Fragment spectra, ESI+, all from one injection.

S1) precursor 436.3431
strong (>30%): 149.024 [C8H5O3+]
medium (5-30%): 57.070 [C4H9+] 71.086 [C5H11+] 167.034 [C8H7O4+]
Result: Ion C26H46NO4+, likely [M+NH4]+ of C26H42O4; structure open. Confidence 0.90. Elutes at 3.3 min.
Chance of each structure for C26H42O4 [M+NH4]+: Dinonyl phthalate, CCCCCCCCCOC(=O)c1ccccc1C(=O)OCCCCCCCCC (0.11); Octyl decyl phthalate, CCCCCCCCCCOC(=O)c1ccccc1C(=O)OCCCCCCCC (0.05); 1-O-heptyl 2-O-undecyl benzene-1,2-dicarboxylate, CCCCCCCCCCCOC(=O)c1ccccc1C(=O)OCCCCCCC (0.04); bis(2-ethylheptyl) benzene-1,2-dicarboxylate, CCCCCC(CC)COC(=O)c1ccccc1C(=O)OCC(CC)CCCCC (0.03); none of these (0.77)

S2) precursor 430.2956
strong (>30%): 170.118 [C9H16NO2+] 214.107 [C10H16NO4+] 216.123 412.284 [C26H38NO3+ loss of H2O]
medium (5-30%): 81.070 [C6H9+] 123.117 159.065 161.132 [C12H17+] 182.118 [C10H16NO2+] 196.097 [C10H14NO3+] 215.110 271.206 316.227 [C20H30NO2+] 340.229 358.237 [C22H32NO3+ loss of C4H8O] 394.275 [C26H36NO2+ loss of 2 H2O] 413.288 430.296 [C26H40NO4+ (precursor)]
weak (<5%): 107.086 [C8H11+] 115.039 119.086 [C9H11+] 225.163 [C17H21+]
Result: [M+H]+ of C26H39NO4; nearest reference CCC(C)c1c(O)c(C(=O)C2C3C(C)CC(C)CC3C=CC2C2(C)OC2C)c(O)n1C, or a close isomer. Elutes at 3.3 min.

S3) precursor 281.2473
strong (>30%): 55.055 [C4H7+] 57.070 [C4H9+] 67.054 [C5H7+] 69.070 [C5H9+] 81.070 [C6H9+] 83.086 [C6H11+] 95.086 [C7H11+] 97.101 [C7H13+] 109.101 [C8H13+] 111.117 [C8H15+] 133.101 [C10H13+] 147.117 [C11H15+] 245.080 245.226 [C18H29+ loss of 2 H2O] 258.092 263.237 [C18H31O+ loss of H2O]
medium (5-30%): 71.086 [C5H11+] 121.101 [C9H13+] 123.117 [C9H15+] 135.117 [C10H15+] 161.133 175.148
Result: The ion is C18H33O2+. Likely class: Fatty Acyls. Confidence 1.00. Elutes at 3.4 min.

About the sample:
Organism or sample type: Alternaria
Mass spectrometer: Q Exactive
Study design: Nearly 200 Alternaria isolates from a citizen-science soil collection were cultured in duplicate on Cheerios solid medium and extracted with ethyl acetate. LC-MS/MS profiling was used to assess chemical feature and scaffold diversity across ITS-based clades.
Time: 3 weeks
Extract: ethyl acetate
Method: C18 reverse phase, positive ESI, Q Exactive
Material: fungal culture extract
Title: Chemical and Genetic Fungal Diversity
Repository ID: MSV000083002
